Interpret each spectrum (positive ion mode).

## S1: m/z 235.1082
Major: 235.1084 [C12H15N2O3+ (precursor)]; 203.0816 [C11H11N2O2+ (loss of CH4O)]; 148.0629 [C8H8N2O+•]. Moderate: 217.0973 [C12H13N2O2+ (loss of H2O)]; 175.0866 [C10H11N2O+ (loss of C2H4O2)]; 147.0553 [C8H7N2O+ (loss of C4H8O2)]; 110.0710. Minor: 226.7931; 212.0688; 185.0706; 168.9709; 162.0792; 161.0707; 149.0704; 120.0804; 86.0963; 82.0525; 70.0648; 57.0699.
Result: C12H15N2O3+; most likely C12H14N2O3 as [M+H]+. No structure assigned. (p = 0.95). Elutes at 3.2 min.
Ranked candidates for C12H14N2O3 [M+H]+: methyl 4-(2-oxo-1,3-dihydrobenzimidazol-5-yl)butanoate, COC(=O)CCCc1ccc2[nH]c(=O)[nH]c2c1, p=0.09 | COC(=O)CCCc1nc2ccc(O)cc2[nH]1 (in silico), p=0.05 | methyl 3-(3-oxo-2,4-dihydro-1H-quinoxalin-2-yl)propanoate, COC(=O)CCC1Nc2ccccc2NC1=O, p=0.04 | other, p=0.82

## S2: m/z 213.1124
Major: 153.1398; 143.0349; 97.0653 [C6H9O+ (loss of C5H8O3)]; 85.0764; 81.0703 [C6H9+ (loss of C5H8O4)]; 79.0546 [C6H7+ (loss of C5H10O4)]; 69.0702 [C5H9+ (loss of C6H8O4)]; 55.0181 [C3H3O+ (loss of C8H14O3)]. Moderate: 213.1140 [C11H17O4+ (precursor)]; 195.1032; 131.0865; 109.1019 [C8H13+ (loss of C3H4O4)]; 107.0862 [C8H11+ (loss of C3H6O4)]; 105.0706 [C8H9+ (loss of C3H8O4)]; 99.0446 [C5H7O2+ (loss of C6H10O2)]; 97.0290 [C5H5O2+ (loss of C6H12O2)]; 95.0861 [C7H11+ (loss of C4H6O4)]; 95.0497 [C6H7O+ (loss of C5H10O3)]; 93.0705 [C7H9+ (loss of C4H8O4)]; 91.0547 [C7H7+ (loss of C4H10O4)]; 86.0968; 72.0812; 71.0495 [C4H7O+ (loss of C7H10O3)]; 70.0654; 69.0338 [C4H5O+ (loss of C7H12O3)]; 67.0546 [C5H7+ (loss of C6H10O4)]; 55.0545 [C4H7+ (loss of C7H10O4)]; 53.0389 [C4H5+ (loss of C7H12O4)].
Result: Composition C11H17O4+; not identified further. (p = 1.00). Elutes at 3.2 min.

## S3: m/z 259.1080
Major: 199.0871 [C12H11N2O+ (loss of C2H4O2)]; 197.1077 [C13H13N2+ (loss of CH2O3)]; 131.0730 [C9H9N+•]; 120.0808 [C8H10N+ (loss of C6H5NO3)]; 84.0443 [C4H6NO+ (loss of C10H9NO2)]. Moderate: 241.0975 [C14H13N2O2+ (loss of H2O)]; 182.0840; 130.0650 [C9H8N+ (loss of C5H7NO3)]; 129.0697 [C10H9+ (loss of C4H6N2O3)]; 91.0540 [C7H7+ (loss of C7H8N2O3)]; 57.0698 [C4H9+]. Minor: 259.1070 [C14H15N2O3+ (precursor)]; 207.8781; 189.0870; 186.0929; 185.0714; 181.0751; 153.0664; 149.9602; 90.9477; 83.0490; 73.0397; 55.9344; 55.0542.
Result: Composition C14H15N2O3+; not identified further. (p = 0.96). Elutes at 3.2 min.

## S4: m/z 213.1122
Major: 213.1119 [C11H17O4+ (precursor)]; 153.1388; 143.0341 [C6H7O4+ (loss of C5H10)]; 97.0648 [C6H9O+ (loss of C5H8O3)]; 81.0698 [C6H9+ (loss of C5H8O4)]; 79.0542 [C6H7+ (loss of C5H10O4)]; 69.0698 [C5H9+ (loss of C6H8O4)]; 55.0178 [C3H3O+ (loss of C8H14O3)]. Moderate: 195.1021 [C11H15O3+ (loss of H2O)]; 185.0715; 125.0234 [C6H5O3+ (loss of C5H12O)]; 121.1015 [C9H13+ (loss of C2H4O4)]; 107.0855 [C8H11+ (loss of C3H6O4)]; 105.0698 [C8H9+ (loss of C3H8O4)]; 99.0441 [C5H7O2+ (loss of C6H10O2)]; 97.0284 [C5H5O2+ (loss of C6H12O2)]; 95.0856 [C7H11+ (loss of C4H6O4)]; 95.0491 [C6H7O+ (loss of C5H10O3)]; 93.0699 [C7H9+ (loss of C4H8O4)]; 91.0542 [C7H7+ (loss of C4H10O4)]; 85.0760; 71.0491 [C4H7O+ (loss of C7H10O3)]; 70.0650; 69.0334 [C4H5O+ (loss of C7H12O3)]; 67.0541 [C5H7+ (loss of C6H10O4)]; 55.0542 [C4H7+ (loss of C7H10O4)]; 53.0385 [C4H5+ (loss of C7H12O4)]. Minor: 131.0856 [C10H11+ (loss of CH6O4)].
Result: Composition C11H17O4+; not identified further. (p = 1.00). Elutes at 3.2 min.

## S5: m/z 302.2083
Major: 143.1181 [C7H15N2O+ (loss of C7H13NO3)]; 86.0963 [C5H12N+]; 72.0807 [C4H10N+]. Moderate: 157.1337 [C8H17N2O+ (loss of C6H11NO3)]; 132.1021 [C6H14NO2+ (loss of C8H14N2O2)]; 130.0652 [C9H8N+ (loss of C5H20N2O4)]. Minor: 203.1407; 190.0615; 171.1133; 162.0657; 102.0914; 100.0756; 91.0544.
Result: C14H28N3O4+; most likely C14H27N3O4 as [M+H]+. No structure assigned. (p = 0.96). Elutes at 3.3 min.
Ranked candidates for C14H27N3O4 [M+H]+: Ala-Val-Ile, CCC(C)C(NC(=O)C(NC(=O)C(C)N)C(C)C)C(=O)O, p=0.17 | Ala-Val-Leu, CC(C)CC(NC(=O)C(NC(=O)C(C)N)C(C)C)C(=O)O, p=0.12 | other, p=0.71

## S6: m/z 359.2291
Major: 72.0806 [C4H10N+]. Moderate: 296.2469; 243.1351; 242.1500 [C11H20N3O3+ (loss of C5H11NO2)]; 228.1355; 211.1079 [C10H15N2O3+ (loss of C6H16N2O2)]; 197.1279 [C10H17N2O2+ (loss of C6H14N2O3)]; 194.0828; 117.1024 [C5H13N2O+]; 116.1069 [C6H14NO+]; 100.0760 [C5H10NO+]; 84.0446 [C4H6NO+]; 83.0603 [C4H7N2+]; 70.0651 [C4H8N+]. Minor: 65.8957.
Result: C16H31N4O5+; most likely C16H30N4O5 as [M+H]+. No structure assigned. (p = 0.95). Elutes at 3.3 min.
Ranked candidates for C16H30N4O5 [M+H]+: Val-Gln-Ile, CCC(C)C(NC(=O)C(CCC(N)=O)NC(=O)C(N)C(C)C)C(=O)O, p=0.15 | Val-Gln-Leu, CC(C)CC(NC(=O)C(CCC(N)=O)NC(=O)C(N)C(C)C)C(=O)O, p=0.13 | other, p=0.72

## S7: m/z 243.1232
Major: 225.1132; 153.0547 [C8H9O3+ (loss of C4H10O2)]; 143.0340 [C6H7O4+ (loss of C6H12O)]; 109.0648 [C7H9O+ (loss of C5H10O4)]; 105.0698 [C8H9+ (loss of C4H10O5)]; 95.0491 [C6H7O+ (loss of C6H12O4)]; 93.0698 [C7H9+ (loss of C5H10O5)]; 91.0542 [C7H7+ (loss of C5H12O5)]; 81.0698 [C6H9+ (loss of C6H10O5)]; 79.0541 [C6H7+ (loss of C6H12O5)]. Moderate: 149.0962 [C10H13O+ (loss of C2H6O4)]; 145.1014 [C11H13+ (loss of CH6O5)]; 135.0807 [C9H11O+ (loss of C3H8O4)]; 133.1012 [C10H13+ (loss of C2H6O5)]; 131.0854 [C10H11+ (loss of C2H8O5)]; 128.0707; 123.0805 [C8H11O+ (loss of C4H8O4)]; 119.0856 [C9H11+ (loss of C3H8O5)]; 107.0855 [C8H11+ (loss of C4H8O5)]; 99.0440 [C5H7O2+ (loss of C7H12O3)]; 95.0854 [C7H11+ (loss of C5H8O5)]; 84.0807; 83.0490 [C5H7O+ (loss of C7H12O4)]; 71.0490 [C4H7O+ (loss of C8H12O4)]; 67.0541 [C5H7+ (loss of C7H12O5)]; 57.0334 [C3H5O+ (loss of C9H14O4)]; 55.0542 [C4H7+ (loss of C8H12O5)]; 55.0178 [C3H3O+ (loss of C9H16O4)].
Result: Formula C12H18O5 ([M+H]+), rings plus double bonds: 4. No structure assigned. Elutes at 3.3 min.

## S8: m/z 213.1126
Major: 143.0341 [C6H7O4+ (loss of C5H10)]; 97.0647 [C6H9O+ (loss of C5H8O3)]; 69.0698 [C5H9+ (loss of C6H8O4)]. Moderate: 213.1129 [C11H17O4+ (precursor)]; 195.1022 [C11H15O3+ (loss of H2O)]; 131.0856 [C10H11+ (loss of CH6O4)]; 107.0855 [C8H11+ (loss of C3H6O4)]; 105.0699 [C8H9+ (loss of C3H8O4)]; 99.0440 [C5H7O2+ (loss of C6H10O2)]; 97.0285 [C5H5O2+ (loss of C6H12O2)]; 93.0698 [C7H9+ (loss of C4H8O4)]; 91.0542 [C7H7+ (loss of C4H10O4)]; 81.0698 [C6H9+ (loss of C5H8O4)]; 79.0541 [C6H7+ (loss of C5H10O4)]; 71.0490 [C4H7O+ (loss of C7H10O3)]; 67.0541 [C5H7+ (loss of C6H10O4)]; 55.0178 [C3H3O+ (loss of C8H14O3)]. Minor: 177.0916; 149.0964; 133.1013; 125.0234; 121.1012; 109.1012; 95.0855; 95.0491; 69.0334 [C4H5O+ (loss of C7H12O3)]; 55.0542; 53.0385.
Result: Composition C11H17O4+; not identified further. (p = 1.00). Elutes at 3.3 min.

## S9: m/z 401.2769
Major: 203.1393 [C9H19N2O3+ (loss of C10H18N2O2)]; 199.1443 [C10H19N2O2+]; 171.1494 [C9H19N2O+]; 86.0963 [C5H12N+]; 72.0807 [C4H10N+]. Moderate: 185.1652 [C10H21N2O+]. Minor: 312.2298; 267.2071; 258.7317; 213.1597; 185.1278; 175.1197; 80.1121; 77.0854.
Result: C19H37N4O5+; most likely C19H36N4O5 as [M+H]+. No structure assigned. (p = 0.99). Elutes at 3.3 min.
Ranked candidates for C19H36N4O5 [M+H]+: CCC(C)C(NC(=O)C(NC(=O)C(N)C(C)C)C(C)C)C(=O)NC(C)C(=O)O, p=0.13 | CCC(C)C(NC(=O)C(C)NC(=O)C(NC(=O)C(N)C(C)C)C(C)C)C(=O)O (in silico), p=0.06 | CC(C)CC(NC(=O)C(C)NC(=O)C(NC(=O)C(N)C(C)C)C(C)C)C(=O)O (in silico), p=0.05 | other, p=0.76

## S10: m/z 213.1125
Major: 143.0339 [C6H7O4+ (loss of C5H10)]; 97.0647 [C6H9O+ (loss of C5H8O3)]; 69.0698 [C5H9+ (loss of C6H8O4)]. Moderate: 213.1125 [C11H17O4+ (precursor)]; 195.1018 [C11H15O3+ (loss of H2O)]; 107.0855 [C8H11+ (loss of C3H6O4)]; 105.0698 [C8H9+ (loss of C3H8O4)]; 99.0440 [C5H7O2+ (loss of C6H10O2)]; 97.0284 [C5H5O2+ (loss of C6H12O2)]; 93.0698 [C7H9+ (loss of C4H8O4)]; 91.0542 [C7H7+ (loss of C4H10O4)]; 81.0698 [C6H9+ (loss of C5H8O4)]; 79.0541 [C6H7+ (loss of C5H10O4)]; 71.0491 [C4H7O+ (loss of C7H10O3)]; 67.0542 [C5H7+ (loss of C6H10O4)]; 55.0178 [C3H3O+ (loss of C8H14O3)]. Minor: 149.0962; 133.1012; 131.0856 [C10H11+ (loss of CH6O4)]; 125.0234; 121.1012; 95.0855; 95.0491; 86.0963; 81.0334; 69.0335 [C4H5O+ (loss of C7H12O3)]; 55.0542 [C4H7+ (loss of C7H10O4)]; 53.0386 [C4H5+ (loss of C7H12O4)].
Result: Composition C11H17O4+; not identified further. (p = 1.00). Elutes at 3.4 min.

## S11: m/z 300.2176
Major: 123.1168 [C9H15+ (loss of C7H15NO4)]; 86.0963 [C5H12N+]. Moderate: 115.0389 [C5H7O3+ (loss of C11H23NO)]; 102.0913 [C5H12NO+ (loss of C11H18O3)]; 81.0697 [C6H9+]. Minor: 300.2180 [C16H30NO4+ (precursor)]; 216.1238; 202.1078; 193.1389; 159.0655; 145.0497; 112.1120 [C7H14N+ (loss of C9H16O4)]; 99.0440; 95.0854; 84.0807; 67.0541; 62.0599; 58.0650 [C3H8N+]; 57.0698.
Result: Composition C16H30NO4+; not identified further. (p = 1.00). Elutes at 3.4 min.

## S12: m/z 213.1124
Major: 143.0341 [C6H7O4+ (loss of C5H10)]; 97.0647 [C6H9O+ (loss of C5H8O3)]; 69.0698 [C5H9+ (loss of C6H8O4)]. Moderate: 213.1129 [C11H17O4+ (precursor)]; 195.1021 [C11H15O3+ (loss of H2O)]; 131.0856 [C10H11+ (loss of CH6O4)]; 107.0855 [C8H11+ (loss of C3H6O4)]; 105.0698 [C8H9+ (loss of C3H8O4)]; 99.0440 [C5H7O2+ (loss of C6H10O2)]; 97.0284 [C5H5O2+ (loss of C6H12O2)]; 93.0698 [C7H9+ (loss of C4H8O4)]; 91.0542 [C7H7+ (loss of C4H10O4)]; 81.0698 [C6H9+ (loss of C5H8O4)]; 79.0541 [C6H7+ (loss of C5H10O4)]; 71.0490 [C4H7O+ (loss of C7H10O3)]; 69.0334 [C4H5O+ (loss of C7H12O3)]; 67.0541 [C5H7+ (loss of C6H10O4)]; 55.0542 [C4H7+ (loss of C7H10O4)]; 55.0178 [C3H3O+ (loss of C8H14O3)]. Minor: 149.0963; 125.0234 [C6H5O3+ (loss of C5H12O)]; 121.1012; 109.1012; 95.0855; 95.0491 [C6H7O+ (loss of C5H10O3)]; 95.0127; 81.0334; 53.0386 [C4H5+ (loss of C7H12O4)].
Result: Composition C11H17O4+; not identified further. (p = 1.00). Elutes at 3.5 min.

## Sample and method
Organism: Streptomyces coelicolor
Mass spectrometer: Orbitrap ID-X
Preparation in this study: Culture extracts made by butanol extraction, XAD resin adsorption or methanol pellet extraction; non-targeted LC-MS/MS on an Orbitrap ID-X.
Sample metadata: method: Orbitrap ID-X LC-MS/MS; extract: butanol
Title: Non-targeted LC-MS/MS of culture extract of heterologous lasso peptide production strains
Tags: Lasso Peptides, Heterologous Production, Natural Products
